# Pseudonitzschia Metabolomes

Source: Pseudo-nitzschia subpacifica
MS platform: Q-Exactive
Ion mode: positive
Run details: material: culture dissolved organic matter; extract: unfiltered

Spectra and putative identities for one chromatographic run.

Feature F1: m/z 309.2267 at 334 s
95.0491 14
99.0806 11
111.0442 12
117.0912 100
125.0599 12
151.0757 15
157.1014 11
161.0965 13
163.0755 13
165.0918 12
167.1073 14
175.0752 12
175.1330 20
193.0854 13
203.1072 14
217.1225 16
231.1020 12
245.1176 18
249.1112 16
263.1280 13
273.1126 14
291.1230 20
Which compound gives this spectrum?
Likely formula C15H32O6 ([M+H]+, ion C15H33O6+). Confidence 0.93.
Annotated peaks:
  175.1330 = C9H19O3+
  167.1073 = C10H15O2+
  165.0918 = C10H13O2+
  161.0965 = C11H13O+
  157.1014 = C12H13+
  151.0757 = C9H11O2+
  125.0599 = C7H9O2+
  117.0912 = C6H13O2+
  111.0442 = C6H7O2+
  99.0806 = C6H11O+
  95.0491 = C6H7O+

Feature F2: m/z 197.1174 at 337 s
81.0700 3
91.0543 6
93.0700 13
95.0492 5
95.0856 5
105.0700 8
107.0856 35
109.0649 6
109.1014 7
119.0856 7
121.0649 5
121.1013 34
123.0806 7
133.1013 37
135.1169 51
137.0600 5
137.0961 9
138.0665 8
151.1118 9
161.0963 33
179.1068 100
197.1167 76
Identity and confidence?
[M+H]+, C11H16O3, CC1(C)CC(O)CC2(C)OC(=O)C=C12, Loliolide [level 2].
Annotated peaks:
  197.1167 = C11H17O3+ (precursor)
  179.1068 = C11H15O2+
  161.0963 = C11H13O+
  151.1118 = C10H15O+
  137.0961 = C9H13O+
  137.0600 = C8H9O2+
  135.1169 = C10H15+
  133.1013 = C10H13+
  123.0806 = C8H11O+
  121.0649 = C8H9O+
  119.0856 = C9H11+
  109.1014 = C8H13+
  109.0649 = C7H9O+
  107.0856 = C8H11+
  105.0700 = C8H9+
  95.0856 = C7H11+
  95.0492 = C6H7O+
  93.0700 = C7H9+
  91.0543 = C7H7+
  81.0700 = C6H9+

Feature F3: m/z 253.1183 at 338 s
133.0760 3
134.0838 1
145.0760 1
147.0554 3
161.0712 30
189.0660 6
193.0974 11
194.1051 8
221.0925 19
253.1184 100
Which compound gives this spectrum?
Likely formula C12H16N2O4 ([M+H]+, ion C12H17N2O4+). Confidence 0.99.
Candidates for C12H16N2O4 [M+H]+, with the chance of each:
  methyl 3-[5-(3-methoxy-3-oxopropyl)pyrazin-2-yl]propanoate, COC(=O)CCc1cnc(CCC(=O)OC)cn1 (0.11)
  other (0.89)
Annotated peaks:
  253.1184 = C12H17N2O4+ (precursor)
  221.0925 = C11H13N2O3+
  194.1051 = C10H14N2O2+•
  193.0974 = C10H13N2O2+
  189.0660 = C10H9N2O2+
  161.0712 = C9H9N2O+
  147.0554 = C8H7N2O+
  133.0760 = C8H9N2+

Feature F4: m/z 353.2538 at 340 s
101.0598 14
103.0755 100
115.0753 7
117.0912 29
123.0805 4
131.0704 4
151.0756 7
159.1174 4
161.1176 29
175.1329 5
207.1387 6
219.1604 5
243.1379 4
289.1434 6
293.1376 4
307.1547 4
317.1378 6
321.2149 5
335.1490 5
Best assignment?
Likely formula C17H36O7 ([M+H]+, ion C17H37O7+). Confidence 0.96.
Annotated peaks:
  219.1604 = C11H23O4+
  175.1329 = C9H19O3+
  161.1176 = C8H17O3+
  151.0756 = C9H11O2+
  131.0704 = C6H11O3+
  117.0912 = C6H13O2+
  115.0753 = C6H11O2+
  103.0755 = C5H11O2+
  101.0598 = C5H9O2+

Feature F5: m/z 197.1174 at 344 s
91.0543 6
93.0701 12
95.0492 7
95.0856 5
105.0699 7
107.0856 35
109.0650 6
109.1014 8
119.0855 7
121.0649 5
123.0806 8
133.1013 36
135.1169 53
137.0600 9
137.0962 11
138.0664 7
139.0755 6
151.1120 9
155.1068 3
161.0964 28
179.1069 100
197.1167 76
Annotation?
Level 2: Loliolide | C11H16O3 | [M+H]+ | CC1(C)CC(O)CC2(C)OC(=O)C=C12.
Annotated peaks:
  197.1167 = C11H17O3+ (precursor)
  179.1069 = C11H15O2+
  161.0964 = C11H13O+
  151.1120 = C10H15O+
  137.0962 = C9H13O+
  137.0600 = C8H9O2+
  135.1169 = C10H15+
  133.1013 = C10H13+
  123.0806 = C8H11O+
  121.0649 = C8H9O+
  119.0855 = C9H11+
  109.1014 = C8H13+
  109.0650 = C7H9O+
  107.0856 = C8H11+
  105.0699 = C8H9+
  95.0856 = C7H11+
  95.0492 = C6H7O+
  93.0701 = C7H9+
  91.0543 = C7H7+

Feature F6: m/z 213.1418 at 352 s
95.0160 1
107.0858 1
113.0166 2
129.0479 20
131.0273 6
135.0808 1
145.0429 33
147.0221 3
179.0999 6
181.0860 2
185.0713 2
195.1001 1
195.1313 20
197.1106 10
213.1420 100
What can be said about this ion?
Unknown.

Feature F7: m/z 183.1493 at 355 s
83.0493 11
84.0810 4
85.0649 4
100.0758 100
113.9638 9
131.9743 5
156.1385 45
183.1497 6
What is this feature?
Ion formula C10H19N2O+; adduct and structure open. Confidence 0.99.
Annotated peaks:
  183.1497 = C10H19N2O+ (precursor)
  156.1385 = C9H18NO+
  100.0758 = C5H10NO+
  83.0493 = C5H7O+

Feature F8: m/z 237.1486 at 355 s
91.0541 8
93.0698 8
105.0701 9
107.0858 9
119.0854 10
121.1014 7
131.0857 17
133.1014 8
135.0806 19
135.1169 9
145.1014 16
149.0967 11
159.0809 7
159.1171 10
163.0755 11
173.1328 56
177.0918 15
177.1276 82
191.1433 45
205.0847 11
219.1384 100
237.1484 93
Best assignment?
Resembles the [M+H]+ spectrum of parthenolide (C=C1C(=O)OC2C1CCC(C)=CCCC1(C)OC21, m/z 249.1485); the precursor differs by -C. (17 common, 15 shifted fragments) Formula C14H20O3, [M+H]+. The link is tentative.
Annotated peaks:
  237.1484 = C14H21O3+ (precursor)
  219.1384 = C14H19O2+
  191.1433 = C13H19O+
  177.1276 = C12H17O+
  177.0918 = C11H13O2+
  173.1328 = C13H17+
  163.0755 = C10H11O2+
  159.1171 = C12H15+
  159.0809 = C11H11O+
  149.0967 = C10H13O+
  145.1014 = C11H13+
  135.1169 = C10H15+
  135.0806 = C9H11O+
  133.1014 = C10H13+
  131.0857 = C10H11+
  121.1014 = C9H13+
  119.0854 = C9H11+
  107.0858 = C8H11+
  105.0701 = C8H9+
  93.0698 = C7H9+
  91.0541 = C7H7+

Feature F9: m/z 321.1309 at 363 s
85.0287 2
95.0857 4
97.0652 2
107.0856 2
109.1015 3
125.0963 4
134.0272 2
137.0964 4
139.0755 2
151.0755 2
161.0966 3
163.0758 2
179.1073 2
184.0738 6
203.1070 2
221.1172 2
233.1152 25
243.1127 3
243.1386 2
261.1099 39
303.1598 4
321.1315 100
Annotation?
Likely formula C15H22O6 ([M+Na]+, ion C15H22NaO6+). Confidence 0.91.
Annotated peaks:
  321.1315 = C15H22NaO6+ (precursor)
  261.1099 = C13H18NaO4+
  233.1152 = C12H18NaO3+
  221.1172 = C13H17O3+
  203.1070 = C13H15O2+
  184.0738 = C9H12O4+•
  179.1073 = C11H15O2+
  163.0758 = C10H11O2+
  161.0966 = C11H13O+
  151.0755 = C9H11O2+
  139.0755 = C8H11O2+
  137.0964 = C9H13O+
  125.0963 = C8H13O+
  109.1015 = C8H13+
  107.0856 = C8H11+
  97.0652 = C6H9O+
  95.0857 = C7H11+
  85.0287 = C4H5O2+

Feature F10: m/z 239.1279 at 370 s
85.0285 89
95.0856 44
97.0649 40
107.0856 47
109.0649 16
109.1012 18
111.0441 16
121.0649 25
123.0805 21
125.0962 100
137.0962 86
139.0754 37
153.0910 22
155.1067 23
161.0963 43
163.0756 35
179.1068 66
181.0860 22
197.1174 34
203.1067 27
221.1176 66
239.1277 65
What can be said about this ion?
Ion formula C13H19O4+; adduct and structure open. Confidence 1.00.
Annotated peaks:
  239.1277 = C13H19O4+ (precursor)
  221.1176 = C13H17O3+
  203.1067 = C13H15O2+
  197.1174 = C11H17O3+
  181.0860 = C10H13O3+
  179.1068 = C11H15O2+
  163.0756 = C10H11O2+
  161.0963 = C11H13O+
  155.1067 = C9H15O2+
  153.0910 = C9H13O2+
  139.0754 = C8H11O2+
  137.0962 = C9H13O+
  125.0962 = C8H13O+
  123.0805 = C8H11O+
  121.0649 = C8H9O+
  111.0441 = C6H7O2+
  109.1012 = C8H13+
  109.0649 = C7H9O+
  107.0856 = C8H11+
  97.0649 = C6H9O+
  95.0856 = C7H11+
  85.0285 = C4H5O2+

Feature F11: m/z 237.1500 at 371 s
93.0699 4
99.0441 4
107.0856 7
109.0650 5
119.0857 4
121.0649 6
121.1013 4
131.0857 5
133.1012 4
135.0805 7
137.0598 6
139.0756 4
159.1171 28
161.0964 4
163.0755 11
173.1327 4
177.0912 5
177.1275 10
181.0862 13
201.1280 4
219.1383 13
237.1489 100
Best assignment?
Likely formula C14H20O3 ([M+H]+, ion C14H21O3+). Confidence 0.90.
Annotated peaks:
  237.1489 = C14H21O3+ (precursor)
  219.1383 = C14H19O2+
  201.1280 = C14H17O+
  181.0862 = C10H13O3+
  177.1275 = C12H17O+
  177.0912 = C11H13O2+
  173.1327 = C13H17+
  163.0755 = C10H11O2+
  161.0964 = C11H13O+
  159.1171 = C12H15+
  139.0756 = C8H11O2+
  137.0598 = C8H9O2+
  135.0805 = C9H11O+
  133.1012 = C10H13+
  131.0857 = C10H11+
  121.1013 = C9H13+
  121.0649 = C8H9O+
  119.0857 = C9H11+
  109.0650 = C7H9O+
  107.0856 = C8H11+
  99.0441 = C5H7O2+
  93.0699 = C7H9+

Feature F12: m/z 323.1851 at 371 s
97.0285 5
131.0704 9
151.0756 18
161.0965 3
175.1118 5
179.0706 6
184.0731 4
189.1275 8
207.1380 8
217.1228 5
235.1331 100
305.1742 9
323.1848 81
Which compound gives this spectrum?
Ion formula C18H27O5+; adduct and structure open. Confidence 1.00.
Annotated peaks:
  323.1848 = C18H27O5+ (precursor)
  305.1742 = C18H25O4+
  235.1331 = C14H19O3+
  217.1228 = C14H17O2+
  207.1380 = C13H19O2+
  189.1275 = C13H17O+
  179.0706 = C10H11O3+
  175.1118 = C12H15O+
  151.0756 = C9H11O2+
  131.0704 = C6H11O3+
  97.0285 = C5H5O2+

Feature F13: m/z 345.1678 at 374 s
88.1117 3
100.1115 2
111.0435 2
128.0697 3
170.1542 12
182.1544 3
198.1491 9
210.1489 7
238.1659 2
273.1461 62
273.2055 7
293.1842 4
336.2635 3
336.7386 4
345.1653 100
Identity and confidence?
Unknown.

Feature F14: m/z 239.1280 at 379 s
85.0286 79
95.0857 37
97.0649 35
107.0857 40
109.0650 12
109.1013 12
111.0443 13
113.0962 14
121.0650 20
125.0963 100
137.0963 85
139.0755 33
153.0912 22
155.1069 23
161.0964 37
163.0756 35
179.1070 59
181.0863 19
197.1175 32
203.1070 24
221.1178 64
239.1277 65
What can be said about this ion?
Likely formula C13H18O4 ([M+H]+, ion C13H19O4+). Confidence 0.96.
Annotated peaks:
  239.1277 = C13H19O4+ (precursor)
  221.1178 = C13H17O3+
  203.1070 = C13H15O2+
  197.1175 = C11H17O3+
  181.0863 = C10H13O3+
  179.1070 = C11H15O2+
  163.0756 = C10H11O2+
  161.0964 = C11H13O+
  155.1069 = C9H15O2+
  153.0912 = C9H13O2+
  139.0755 = C8H11O2+
  137.0963 = C9H13O+
  125.0963 = C8H13O+
  121.0650 = C8H9O+
  113.0962 = C7H13O+
  111.0443 = C6H7O2+
  109.1013 = C8H13+
  109.0650 = C7H9O+
  107.0857 = C8H11+
  97.0649 = C6H9O+
  95.0857 = C7H11+
  85.0286 = C4H5O2+

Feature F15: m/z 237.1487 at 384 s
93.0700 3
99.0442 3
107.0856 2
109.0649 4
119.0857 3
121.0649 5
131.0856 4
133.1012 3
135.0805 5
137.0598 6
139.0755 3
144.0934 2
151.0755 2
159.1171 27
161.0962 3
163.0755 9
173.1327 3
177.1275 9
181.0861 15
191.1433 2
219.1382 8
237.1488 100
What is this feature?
Likely formula C14H20O3 ([M+H]+, ion C14H21O3+). Confidence 0.90.
Annotated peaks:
  237.1488 = C14H21O3+ (precursor)
  219.1382 = C14H19O2+
  191.1433 = C13H19O+
  181.0861 = C10H13O3+
  177.1275 = C12H17O+
  173.1327 = C13H17+
  163.0755 = C10H11O2+
  161.0962 = C11H13O+
  159.1171 = C12H15+
  151.0755 = C9H11O2+
  139.0755 = C8H11O2+
  137.0598 = C8H9O2+
  135.0805 = C9H11O+
  133.1012 = C10H13+
  131.0856 = C10H11+
  121.0649 = C8H9O+
  119.0857 = C9H11+
  109.0649 = C7H9O+
  107.0856 = C8H11+
  99.0442 = C5H7O2+
  93.0700 = C7H9+

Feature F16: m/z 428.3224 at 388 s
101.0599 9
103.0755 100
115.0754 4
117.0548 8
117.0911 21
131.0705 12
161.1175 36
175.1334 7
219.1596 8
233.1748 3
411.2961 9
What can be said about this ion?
Likely formula C20H42O8 ([M+NH4]+, ion C20H46NO8+). Class: Glycerolipids. Confidence 0.99.
Annotated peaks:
  411.2961 = C20H43O8+
  219.1596 = C11H23O4+
  175.1334 = C9H19O3+
  161.1175 = C8H17O3+
  131.0705 = C6H11O3+
  117.0911 = C6H13O2+
  117.0548 = C5H9O3+
  103.0755 = C5H11O2+
  101.0599 = C5H9O2+

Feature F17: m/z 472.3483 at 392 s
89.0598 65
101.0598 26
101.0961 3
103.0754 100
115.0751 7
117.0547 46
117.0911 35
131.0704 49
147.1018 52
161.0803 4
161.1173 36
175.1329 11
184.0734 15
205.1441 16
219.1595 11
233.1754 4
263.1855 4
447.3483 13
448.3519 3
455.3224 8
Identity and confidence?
Likely formula C22H46O9 ([M+NH4]+, ion C22H50NO9+). Confidence 0.93.
Annotated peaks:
  455.3224 = C22H47O9+
  219.1595 = C11H23O4+
  205.1441 = C10H21O4+
  184.0734 = C9H12O4+•
  175.1329 = C9H19O3+
  161.1173 = C8H17O3+
  147.1018 = C7H15O3+
  131.0704 = C6H11O3+
  117.0911 = C6H13O2+
  117.0547 = C5H9O3+
  115.0751 = C6H11O2+
  103.0754 = C5H11O2+
  101.0598 = C5H9O2+
  89.0598 = C4H9O2+

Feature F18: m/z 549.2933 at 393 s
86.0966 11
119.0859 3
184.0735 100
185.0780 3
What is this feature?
Unknown.

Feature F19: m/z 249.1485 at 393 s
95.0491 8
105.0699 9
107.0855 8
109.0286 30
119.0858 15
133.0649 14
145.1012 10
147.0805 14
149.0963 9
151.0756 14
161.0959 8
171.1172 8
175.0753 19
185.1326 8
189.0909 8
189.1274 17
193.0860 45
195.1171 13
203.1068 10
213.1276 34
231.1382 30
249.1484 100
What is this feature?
Ion formula C15H21O3+; adduct and structure open. Confidence 1.00.
Annotated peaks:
  249.1484 = C15H21O3+ (precursor)
  231.1382 = C15H19O2+
  213.1276 = C15H17O+
  203.1068 = C13H15O2+
  195.1171 = C15H15+
  193.0860 = C11H13O3+
  189.1274 = C13H17O+
  189.0909 = C12H13O2+
  185.1326 = C14H17+
  175.0753 = C11H11O2+
  171.1172 = C13H15+
  161.0959 = C11H13O+
  151.0756 = C9H11O2+
  149.0963 = C10H13O+
  147.0805 = C10H11O+
  145.1012 = C11H13+
  133.0649 = C9H9O+
  119.0858 = C9H11+
  109.0286 = C6H5O2+
  107.0855 = C8H11+
  105.0699 = C8H9+
  95.0491 = C6H7O+

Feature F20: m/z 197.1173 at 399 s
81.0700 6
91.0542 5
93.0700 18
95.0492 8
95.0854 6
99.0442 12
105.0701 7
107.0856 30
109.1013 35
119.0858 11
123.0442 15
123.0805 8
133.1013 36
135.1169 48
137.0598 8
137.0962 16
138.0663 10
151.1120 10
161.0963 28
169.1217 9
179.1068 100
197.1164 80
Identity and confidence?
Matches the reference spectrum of Loliolide. Formula C11H16O3, ion [M+H]+, structure CC1(C)CC(O)CC2(C)OC(=O)C=C12.
Annotated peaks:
  197.1164 = C11H17O3+ (precursor)
  179.1068 = C11H15O2+
  169.1217 = C10H17O2+
  161.0963 = C11H13O+
  151.1120 = C10H15O+
  137.0962 = C9H13O+
  137.0598 = C8H9O2+
  135.1169 = C10H15+
  133.1013 = C10H13+
  123.0805 = C8H11O+
  123.0442 = C7H7O2+
  119.0858 = C9H11+
  109.1013 = C8H13+
  107.0856 = C8H11+
  105.0701 = C8H9+
  99.0442 = C5H7O2+
  95.0854 = C7H11+
  95.0492 = C6H7O+
  93.0700 = C7H9+
  91.0542 = C7H7+
  81.0700 = C6H9+

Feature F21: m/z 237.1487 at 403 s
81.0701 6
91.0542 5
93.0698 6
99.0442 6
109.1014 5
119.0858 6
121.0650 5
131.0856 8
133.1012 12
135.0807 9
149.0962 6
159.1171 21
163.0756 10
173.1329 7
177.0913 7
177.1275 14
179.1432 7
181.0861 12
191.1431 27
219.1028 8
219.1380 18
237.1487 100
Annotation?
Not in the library, but it fragments like parthenolide (C=C1C(=O)OC2C1CCC(C)=CCCC1(C)OC21) offset by -12.0000 = -C. (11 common, 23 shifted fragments) Formula C14H20O3, [M+H]+. The scaffold is a hypothesis.
Annotated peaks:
  237.1487 = C14H21O3+ (precursor)
  219.1380 = C14H19O2+
  191.1431 = C13H19O+
  177.1275 = C12H17O+
  177.0913 = C11H13O2+
  173.1329 = C13H17+
  163.0756 = C10H11O2+
  159.1171 = C12H15+
  149.0962 = C10H13O+
  135.0807 = C9H11O+
  133.1012 = C10H13+
  131.0856 = C10H11+
  121.0650 = C8H9O+
  119.0858 = C9H11+
  109.1014 = C8H13+
  93.0698 = C7H9+
  91.0542 = C7H7+
  81.0701 = C6H9+

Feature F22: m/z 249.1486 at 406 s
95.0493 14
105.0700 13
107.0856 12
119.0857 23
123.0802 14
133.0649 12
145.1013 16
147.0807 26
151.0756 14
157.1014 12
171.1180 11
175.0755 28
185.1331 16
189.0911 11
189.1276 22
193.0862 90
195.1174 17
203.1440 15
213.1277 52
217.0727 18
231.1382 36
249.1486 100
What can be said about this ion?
Likely formula C15H20O3 ([M+H]+, ion C15H21O3+). Confidence 0.87.
Annotated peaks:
  249.1486 = C15H21O3+ (precursor)
  231.1382 = C15H19O2+
  213.1277 = C15H17O+
  203.1440 = C14H19O+
  195.1174 = C15H15+
  193.0862 = C11H13O3+
  189.1276 = C13H17O+
  189.0911 = C12H13O2+
  185.1331 = C14H17+
  175.0755 = C11H11O2+
  171.1180 = C13H15+
  157.1014 = C12H13+
  151.0756 = C9H11O2+
  147.0807 = C10H11O+
  145.1013 = C11H13+
  133.0649 = C9H9O+
  123.0802 = C8H11O+
  119.0857 = C9H11+
  107.0856 = C8H11+
  105.0700 = C8H9+
  95.0493 = C6H7O+

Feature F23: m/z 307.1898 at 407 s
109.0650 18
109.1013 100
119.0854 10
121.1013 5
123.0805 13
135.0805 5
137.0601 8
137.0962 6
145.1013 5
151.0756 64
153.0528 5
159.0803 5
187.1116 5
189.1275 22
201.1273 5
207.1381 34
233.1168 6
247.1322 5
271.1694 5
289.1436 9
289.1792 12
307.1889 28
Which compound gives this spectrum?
Ion formula C18H27O4+; adduct and structure open. Confidence 0.99.
Annotated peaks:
  307.1889 = C18H27O4+ (precursor)
  271.1694 = C18H23O2+
  233.1168 = C14H17O3+
  207.1381 = C13H19O2+
  201.1273 = C14H17O+
  189.1275 = C13H17O+
  187.1116 = C13H15O+
  159.0803 = C11H11O+
  151.0756 = C9H11O2+
  145.1013 = C11H13+
  137.0962 = C9H13O+
  137.0601 = C8H9O2+
  135.0805 = C9H11O+
  123.0805 = C8H11O+
  121.1013 = C9H13+
  119.0854 = C9H11+
  109.1013 = C8H13+
  109.0650 = C7H9O+

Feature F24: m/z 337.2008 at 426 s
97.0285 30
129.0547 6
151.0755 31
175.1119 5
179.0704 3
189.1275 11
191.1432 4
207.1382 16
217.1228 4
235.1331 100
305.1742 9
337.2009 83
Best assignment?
Likely formula C19H28O5 ([M+H]+, ion C19H29O5+). Confidence 0.83.
Annotated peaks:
  337.2009 = C19H29O5+ (precursor)
  305.1742 = C18H25O4+
  235.1331 = C14H19O3+
  217.1228 = C14H17O2+
  207.1382 = C13H19O2+
  191.1432 = C13H19O+
  189.1275 = C13H17O+
  175.1119 = C12H15O+
  151.0755 = C9H11O2+
  129.0547 = C6H9O3+
  97.0285 = C5H5O2+

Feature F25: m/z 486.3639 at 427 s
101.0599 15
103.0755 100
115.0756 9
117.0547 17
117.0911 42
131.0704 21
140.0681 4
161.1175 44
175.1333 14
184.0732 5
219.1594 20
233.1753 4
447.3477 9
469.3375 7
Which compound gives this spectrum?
Likely formula C23H48O9 ([M+NH4]+, ion C23H52NO9+). Confidence 0.98.
Annotated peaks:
  469.3375 = C23H49O9+
  233.1753 = C12H25O4+
  219.1594 = C11H23O4+
  175.1333 = C9H19O3+
  161.1175 = C8H17O3+
  131.0704 = C6H11O3+
  117.0911 = C6H13O2+
  117.0547 = C5H9O3+
  115.0756 = C6H11O2+
  103.0755 = C5H11O2+
  101.0599 = C5H9O2+
